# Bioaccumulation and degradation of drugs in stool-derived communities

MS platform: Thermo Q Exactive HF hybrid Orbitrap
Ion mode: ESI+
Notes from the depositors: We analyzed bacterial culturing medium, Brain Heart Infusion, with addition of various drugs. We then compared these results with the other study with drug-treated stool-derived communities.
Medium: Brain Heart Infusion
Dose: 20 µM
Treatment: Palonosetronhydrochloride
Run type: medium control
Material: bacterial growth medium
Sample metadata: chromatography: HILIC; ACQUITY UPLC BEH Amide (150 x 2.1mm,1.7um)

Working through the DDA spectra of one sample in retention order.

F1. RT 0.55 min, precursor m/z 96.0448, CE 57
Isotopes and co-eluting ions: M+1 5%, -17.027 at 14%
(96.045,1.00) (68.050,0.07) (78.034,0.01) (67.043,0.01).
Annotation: Ion formula C5H6NO+; adduct and structure open. Possibly formed in the source.
Annotated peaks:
  68.050: C4H6N+ (loss of CO)
  78.034: C5H4N+ (loss of H2O)
  96.045: precursor

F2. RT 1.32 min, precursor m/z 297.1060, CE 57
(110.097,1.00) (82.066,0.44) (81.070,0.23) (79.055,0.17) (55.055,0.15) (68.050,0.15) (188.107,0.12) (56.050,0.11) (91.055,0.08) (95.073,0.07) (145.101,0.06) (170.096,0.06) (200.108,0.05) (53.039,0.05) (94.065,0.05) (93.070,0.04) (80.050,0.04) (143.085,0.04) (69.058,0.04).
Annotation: Ion formula C11H18N2NaO6+; adduct and structure open. Another ion of the same compound would help confirm this.
Annotated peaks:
  53.039: C4H5+
  55.055: C4H7+
  56.050: C3H6N+
  68.050: C4H6N+
  79.055: C6H7+
  80.050: C5H6N+
  81.070: C6H9+
  82.066: C5H8N+
  91.055: C7H7+
  93.070: C7H9+
  94.065: C6H8N+
  110.097: C7H12N+ (loss of C4H6NNaO6)
  143.085: C11H11+ (loss of H7N2NaO6)
  145.101: C11H13+ (loss of H5N2NaO6)

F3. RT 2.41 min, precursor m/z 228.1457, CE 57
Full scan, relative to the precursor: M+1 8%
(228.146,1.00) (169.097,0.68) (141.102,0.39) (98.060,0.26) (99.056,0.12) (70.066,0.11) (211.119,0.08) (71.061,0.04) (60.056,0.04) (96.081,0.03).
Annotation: Ion formula C9H18N5O2+; adduct and structure open. Likely class: Carboxylic acids and derivatives.
Annotated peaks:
  70.066: C4H8N+ (loss of C5H10N4O2)
  71.061: C3H7N2+ (loss of C6H11N3O2)
  96.081: C6H10N+ (loss of C3H8N4O2)
  98.060: C5H8NO+ (loss of C4H10N4O)
  99.056: C4H7N2O+ (loss of C5H11N3O)
  141.102: C7H13N2O+ (loss of C2H5N3O)
  169.097: C8H13N2O2+ (loss of CH5N3)
  211.119: C9H15N4O2+ (loss of NH3)
  228.146: precursor

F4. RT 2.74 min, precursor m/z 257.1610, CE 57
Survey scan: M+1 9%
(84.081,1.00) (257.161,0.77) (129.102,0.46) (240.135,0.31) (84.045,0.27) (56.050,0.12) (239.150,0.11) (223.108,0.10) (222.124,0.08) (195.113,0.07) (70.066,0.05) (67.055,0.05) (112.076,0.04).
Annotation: Ion formula C11H21N4O3+; adduct and structure open. Likely class: Carboxylic acids and derivatives.
Annotated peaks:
  56.050: C3H6N+
  67.055: C5H7+ (loss of C6H14N4O3)
  70.066: C4H8N+ (loss of C7H13N3O3)
  84.045: C4H6NO+ (loss of C7H15N3O2)
  84.081: C5H10N+ (loss of C6H11N3O3)
  112.076: C6H10NO+ (loss of C5H11N3O2)
  129.102: C6H13N2O+ (loss of C5H8N2O2)
  195.113: C10H15N2O2+ (loss of CH6N2O)
  222.124: C11H16N3O2+ (loss of H2O + NH3)
  239.150: C11H19N4O2+ (loss of H2O)
  240.135: C11H18N3O3+ (loss of NH3)
  257.161: precursor
Structure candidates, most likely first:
  NCCCCC1NC(=O)C(CCC(N)=O)NC1=O as [M+H]+ (in silico), p=0.06
  NC(=O)CCC(N)C(=O)NC1CCCCNC1=O as [M+H]+ (in silico), p=0.05
  Gln-Lys, NCCCCC(NC(=O)C(N)CCC(N)=O)C(=O)O as [M+H-H2O]+, p=0.04
  not listed, p=0.85

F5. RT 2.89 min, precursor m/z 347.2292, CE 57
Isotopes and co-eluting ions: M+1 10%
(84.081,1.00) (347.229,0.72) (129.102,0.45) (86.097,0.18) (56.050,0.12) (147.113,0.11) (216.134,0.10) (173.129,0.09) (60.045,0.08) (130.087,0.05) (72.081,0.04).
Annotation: Likely formula C15H30N4O5 ([M+H]+, ion C15H31N4O5+). Likely class: Polypeptides.
Annotated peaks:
  56.050: C3H6N+
  60.045: C2H6NO+
  72.081: C4H10N+
  84.081: C5H10N+
  86.097: C5H12N+
  129.102: C6H13N2O+
  130.087: C6H12NO2+
  147.113: C6H15N2O2+
  173.129: C8H17N2O2+ (loss of C7H14N2O3)
  216.134: C9H18N3O3+ (loss of C6H13NO2)
  347.229: precursor
Structure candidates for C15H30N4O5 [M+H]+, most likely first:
  threonylvalyllysine, CC(C)C(NC(=O)C(N)C(C)O)C(=O)NC(CCCCN)C(=O)O, p=0.49
  not listed, p=0.51

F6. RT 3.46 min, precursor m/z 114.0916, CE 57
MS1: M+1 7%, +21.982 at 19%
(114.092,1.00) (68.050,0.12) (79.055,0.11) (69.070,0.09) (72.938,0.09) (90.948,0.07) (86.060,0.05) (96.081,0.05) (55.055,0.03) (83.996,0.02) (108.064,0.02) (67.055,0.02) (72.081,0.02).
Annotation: Ion formula C6H12NO+; adduct and structure open.
Annotated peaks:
  55.055: C4H7+ (loss of C2H5NO)
  67.055: C5H7+ (loss of CH5NO)
  68.050: C4H6N+ (loss of C2H6O)
  69.070: C5H9+ (loss of CH3NO)
  72.081: C4H10N+ (loss of C2H2O)
  79.055: C6H7+ (loss of H2O + NH3)
  86.060: C4H8NO+ (loss of C2H4)
  96.081: C6H10N+ (loss of H2O)
  114.092: precursor
